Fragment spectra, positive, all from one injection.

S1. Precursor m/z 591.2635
70.065   999 [C4H8N+]; 229.100   753; 153.102   751 [C8H13N2O+]; 201.105   668 [C9H17N2OS+]; 435.173   364 [C17H31N4O5S2+]; 104.053   137 [C4H10NS+]; 207.079   107; 261.229   79 [C12H29N4O2+]; 110.047   61; 100.962   56; 81.998   54
What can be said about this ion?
Likely formula C24H42N6O7S2 ([M+H]+, ion C24H43N6O7S2+). Class: Polypeptides. Retention 168 s.
Ranked candidates for C24H42N6O7S2 [M+H]+: CSCCC(NC(=O)C(CCSC)NC(=O)C1CCCN1C(=O)C(NC(=O)CN)C(C)C)C(=O)NCC(=O)O (in silico): 18%; other: 82%

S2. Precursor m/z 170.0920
124.087   999 [C6H10N3+]; 170.092   330 [precursor]; 109.076   257 [C6H9N2+]; 96.068   92; 97.076   53 [C5H9N2+]; 83.060   46 [C4H7N2+]; 56.965   41; 126.103   39; 125.090   34; 125.071   30 [C6H9N2O+]; 146.997   25; 89.071   25 [C3H9N2O+]
Which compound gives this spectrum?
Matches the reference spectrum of 1-Methyl-L-histidine. Formula C7H11N3O2, ion [M+H]+, structure Cn1cnc(CC(N)C(=O)O)c1. Could also be 3-methylhistidine (Cn1cncc1CC(N)C(=O)O). Compound class: Organic acids and derivatives > Carboxylic acids and derivatives. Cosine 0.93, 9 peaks. Retention 25 s.

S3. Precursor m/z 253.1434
193.122   999 [C12H17O2+]; 151.075   151 [C9H11O2+]; 253.142   102 [precursor]; 194.125   76; 109.065   25; 208.206   21
What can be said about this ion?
Likely formula C14H20O4 ([M+H]+, ion C14H21O4+). Retention 301 s.

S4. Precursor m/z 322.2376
322.237   999 [precursor]; 290.211   224 [C18H28NO2+]; 262.216   17 [C17H28NO+]; 304.227   16 [C19H30NO2+]; 54.003   7
Which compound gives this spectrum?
Likely formula C19H31NO3 ([M+H]+, ion C19H32NO3+). Retention 270 s.

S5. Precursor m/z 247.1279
160.060   999 [C6H10NO4+]; 132.065   804 [C5H10NO3+]; 114.055   180 [C5H8NO2+]; 102.055   155 [C4H8NO2+]; 88.039   115 [C3H6NO2+]; 86.060   112 [C4H8NO+]; 116.071   87 [C5H10NO2+]; 188.079   73; 74.060   64 [C3H8NO+]; 86.096   37; 161.064   34; 60.045   29; 70.065   28; 132.102   28; 56.050   26; 133.069   24
Identity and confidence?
The ion is C10H19N2O5+. Class: Carboxylic acids and derivatives. Retention 39 s.

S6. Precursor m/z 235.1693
235.169   999 [precursor]; 179.106   320 [C11H15O2+]; 57.070   215 [C4H9+]; 96.091   27; 90.108   24; 193.930   23; 203.194   21; 199.958   21
Best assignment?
Likely formula C15H22O2 ([M+H]+, ion C15H23O2+). Retention 379 s.
Ranked candidates for C15H22O2 [M+H]+: 3,5-Ditert-butyl-4-hydroxybenzaldehyde, CC(C)(C)c1cc(C=O)cc(C(C)(C)C)c1O: 42%; 3,5-Di-tert-butylsalicylaldehyde, CC(C)(C)c1cc(C=O)c(O)c(C(C)(C)C)c1: 8%; other: 50%

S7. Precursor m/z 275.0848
185.071   999 [C11H9N2O+]; 275.084   464 [precursor]; 144.044   124 [C9H6NO+]; 186.077   37; 132.048   33; 243.059   28; 216.981   24
What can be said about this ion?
Ion C14H15N2O2S+; neutral C14H14N2O2S, RDBE 9; structure open. Retention 268 s.

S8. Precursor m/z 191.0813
173.071   999 [C10H9N2O+]; 191.081   845 [precursor]; 102.055   244 [C4H8NO2+]; 58.066   208; 116.071   188; 88.021   164; 162.055   147 [C9H8NO2+]; 103.058   123; 162.091   50; 134.060   50 [C8H8NO+]; 133.052   45; 174.074   36; 126.972   25; 76.005   23
Best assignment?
Likely formula C10H10N2O2 ([M+H]+, ion C10H11N2O2+). Retention 39 s.
Ranked candidates for C10H10N2O2 [M+H]+: Procodazole, O=C(O)CCc1nc2ccccc2[nH]1: 44%; 2-[(1S)-1-hydroxyethyl]-1H-quinazolin-4-one, CC(O)c1nc(O)c2ccccc2n1: 4%; 9a-hydroxy-8,9-dihydro-7H-pyrido[2,3-a]pyrrolizin-5-one, O=C1c2cccnc2C2(O)CCCN12: 4%; other: 48%

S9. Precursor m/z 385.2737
79.054   999 [C6H7+]; 91.054   938 [C7H7+]; 67.055   870 [C5H7+]; 93.070   757 [C7H9+]; 81.070   745 [C6H9+]; 385.275   535 [precursor]; 105.070   508 [C8H9+]; 107.085   479 [C8H11+]; 119.085   458 [C9H11+]; 95.085   455 [C7H11+]; 131.086   446 [C10H11+]; 57.034   236 [C3H5O+]; 133.101   137 [C10H13+]; 117.070   134 [C9H9+]; 145.101   132 [C11H13+]; 55.055   109 [C4H7+]; 143.086   94 [C11H11+]; 159.117   83 [C12H15+]; 135.117   80 [C10H15+]; 109.102   79 [C8H13+]; 69.070   79 [C5H9+]; 100.100   56; 121.101   54 [C9H13+]; 77.952   48; 73.974   47
What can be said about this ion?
The ion is C25H37O3+. May be an in-source fragment. Retention 355 s.

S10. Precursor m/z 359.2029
359.204   999 [precursor]; 227.114   454 [C9H15N4O3+]; 262.151   307 [C9H20N5O4+]; 116.070   280 [C5H10NO2+]; 70.065   256 [C4H8N+]; 244.141   92 [C9H18N5O3+]; 138.066   73 [C6H8N3O+]; 292.319   65; 115.086   63 [C5H11N2O+]; 245.125   63 [C9H17N4O4+]; 110.071   60 [C5H8N3+]; 60.045   59 [C2H6NO+]; 318.150   58; 175.087   55 [C10H11N2O+]; 110.022   46
What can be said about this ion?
Likely formula C14H26N6O5 ([M+H]+, ion C14H27N6O5+). Class: Polypeptides. Retention 27 s.
Ranked candidates for C14H26N6O5 [M+H]+: Ser-Arg-Pro, NC(N)=NCCCC(NC(=O)C(N)CO)C(=O)N1CCCC1C(=O)O: 48%; other: 52%

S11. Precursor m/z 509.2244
120.081   999 [C8H10N+]; 72.081   593 [C4H10N+]; 281.111   397; 201.124   310 [C9H17N2O3+]; 229.118   292 [C10H17N2O4+]; 134.044   71 [C4H8NO4+]; 102.055   52 [C4H8NO2+]; 231.113   52 [C13H15N2O2+]; 125.862   35; 127.855   28
What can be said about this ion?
Likely formula C23H32N4O9 ([M+H]+, ion C23H33N4O9+). Class: Polypeptides. Retention 140 s.
Ranked candidates for C23H32N4O9 [M+H]+: CC(C)C(N)C(=O)NC(CCC(=O)O)C(=O)NC(Cc1ccccc1)C(=O)NC(CC(=O)O)C(=O)O (in silico): 19%; CC(C)C(NC(=O)C(N)CCC(=O)O)C(=O)NC(Cc1ccccc1)C(=O)NC(CC(=O)O)C(=O)O (in silico): 3%; other: 78%

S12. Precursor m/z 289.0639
160.021   999 [C9H6NS+]; 213.048   744 [C12H9N2S+]; 289.064   558 [precursor]; 90.977   210; 146.027   135 [C5H8NO2S+]; 245.074   81 [C13H13N2OS+]; 144.045   67 [C9H6NO+]; 119.964   34; 76.066   31; 52.919   31; 69.988   30
Which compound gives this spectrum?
Ion formula probably C14H13N2O3S+. Retention 242 s.

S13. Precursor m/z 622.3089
120.081   999 [C8H10N+]; 72.081   802 [C4H10N+]; 201.123   798 [C9H17N2O3+]; 229.118   691 [C10H17N2O4+]; 263.103   440 [C13H15N2O4+]; 235.108   239 [C12H15N2O3+]; 86.096   193 [C5H12N+]; 217.098   184 [C12H13N2O2+]; 247.129   183 [C10H19N2O5+]; 394.196   139 [C19H28N3O6+]; 132.102   68 [C6H14NO2+]; 102.055   63 [C4H8NO2+]; 231.112   52 [C13H15N2O2+]; 376.184   47; 191.117   46 [C11H15N2O+]; 88.039   39; 370.864   38; 455.332   37; 212.093   35; 106.971   34; 58.048   29
Identity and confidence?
Likely formula C29H43N5O10 ([M+H]+, ion C29H44N5O10+). Class: Carboxylic acids and derivatives. Retention 203 s.

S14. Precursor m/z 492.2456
246.124   999 [C13H16N3O2+]; 187.087   862 [C11H11N2O+]; 115.050   719 [C4H7N2O2+]; 132.081   674 [C9H10N+]; 274.118   663 [C14H16N3O3+]; 219.134   534 [C9H19N2O4+]; 201.123   493 [C9H17N2O3+]; 130.065   443 [C9H8N+]; 60.045   325 [C2H6NO+]; 159.092   274 [C10H11N2+]; 173.129   222 [C8H17N2O2+]; 132.102   163 [C6H14NO2+]; 244.092   118 [C9H14N3O5+]; 85.040   104 [C3H5N2O+]; 183.091   55 [C12H11N2+]; 275.123   55; 170.061   52 [C11H8NO+]; 229.097   45 [C13H13N2O2+]; 86.096   42 [C5H12N+]; 361.153   39; 169.075   36; 129.066   36; 247.127   35; 72.081   35; 158.084   32; 155.119   32; 368.315   31; 345.176   30; 241.056   28; 160.907   28; 188.089   27; 62.987   22
Best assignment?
Likely formula C23H33N5O7 ([M+H]+, ion C23H34N5O7+). Class: Polypeptides. Retention 193 s.
Ranked candidates for C23H33N5O7 [M+H]+: CC(C)CC(NC(=O)C(CO)NC(=O)C(Cc1c[nH]c2ccccc12)NC(=O)C(N)CO)C(=O)O (in silico): 11%; CCC(C)C(NC(=O)C(CO)NC(=O)C(Cc1c[nH]c2ccccc12)NC(=O)C(N)CO)C(=O)O (in silico): 4%; other: 85%

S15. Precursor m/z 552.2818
159.092   999 [C10H11N2+]; 335.138   341 [C20H19N2O3+]; 130.065   217 [C9H8N+]; 132.081   120 [C9H10N+]; 144.081   115 [C10H10N+]; 173.129   107 [C8H17N2O2+]; 352.166   85 [C20H22N3O3+]; 86.096   76 [C5H12N+]; 247.812   58; 116.866   54; 68.093   43
Identity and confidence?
Likely formula C29H37N5O6 ([M+H]+, ion C29H38N5O6+). Class: Polypeptides. Retention 225 s.
Ranked candidates for C29H37N5O6 [M+H]+: CCC(C)C(NC(=O)C(N)CO)C(=O)NC(Cc1c[nH]c2ccccc12)C(=O)NC(Cc1ccccc1)C(=O)O (in silico): 12%; CC(C)CC(NC(=O)C(N)CO)C(=O)NC(Cc1c[nH]c2ccccc12)C(=O)NC(Cc1ccccc1)C(=O)O (in silico): 3%; other: 85%

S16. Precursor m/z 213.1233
70.065   999 [C4H8N+]; 213.124   230 [precursor]; 116.070   107 [C5H10NO2+]; 88.076   88 [C4H10NO+]; 141.000   63; 193.949   59; 63.995   49; 51.939   48
Annotation?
Likely formula C10H16N2O3 ([M+H]+, ion C10H17N2O3+). Class: Carboxylic acids and derivatives. Retention 87 s.
Ranked candidates for C10H16N2O3 [M+H]+: Pro-Pro, O=C(O)C1CCCN1C(=O)C1CCCN1: 51%; other: 49%

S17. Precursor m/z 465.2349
86.097   999 [C5H12N+]; 120.081   545 [C8H10N+]; 263.102   250 [C13H15N2O4+]; 203.139   225 [C9H19N2O3+]; 235.107   76 [C12H15N2O3+]; 317.841   73; 455.280   63; 217.098   63 [C12H13N2O2+]; 177.113   57 [C9H13N4+]; 439.805   53; 113.133   52 [C8H17+]; 112.054   49; 56.083   42
Annotation?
Likely formula C22H32N4O7 ([M+H]+, ion C22H33N4O7+). Class: Polypeptides. Retention 174 s.
Ranked candidates for C22H32N4O7 [M+H]+: CC(C)CC(NC(=O)C(CC(=O)O)NC(=O)C(N)Cc1ccccc1)C(=O)NC(C)C(=O)O (in silico): 16%; CCC(C)C(NC(=O)C(CC(=O)O)NC(=O)C(N)Cc1ccccc1)C(=O)NC(C)C(=O)O (in silico): 4%; other: 80%

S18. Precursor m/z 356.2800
356.279   999 [precursor]; 72.081   993 [C4H10N+]; 123.117   194 [C9H15+]; 81.070   45 [C6H9+]; 98.097   35; 90.977   25; 153.141   23; 73.084   22; 176.084   21; 119.942   20
What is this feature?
Likely formula C20H37NO4 ([M+H]+, ion C20H38NO4+). Class: Fatty Acyls. Retention 229 s.
Ranked candidates for C20H37NO4 [M+H]+: CN1C(C)(C)CC(OC(=O)CCCCCCCCC(=O)O)CC1(C)C: 48%; CN1CCC(OC(=O)CCCCCCCCC(=O)O)C(C)(C)C1(C)C: 10%; CN1CC(C)(C)C(OC(=O)CCCCCCCCC(=O)O)CC1(C)C: 4%; other: 38%

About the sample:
Organism or sample type: Mus musculus
Mass spectrometer: Q Exactive
Study design: Male C57BL/6N mice were immunized with heat-killed Mycobacterium vaccae or vehicle, then exposed to normal light:dark cycles or chronic disruption of rhythms, followed by acute social defeat or home cage control. Plasma metabolome was profiled by LC-MS/MS on day 64.
Social defeat: no (home cage control)
Method: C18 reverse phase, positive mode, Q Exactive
Time: day 64
Setting: chronic disruption of rhythms
Strain: C57BL/6N
Latitude and longitude as deposited: 40.10 N, 107.25 W
Material: blood plasma
Treatment: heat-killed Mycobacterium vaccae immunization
Project: ONR Primary - plasma
Keywords: GNPS, sleep, metabolomics
Repository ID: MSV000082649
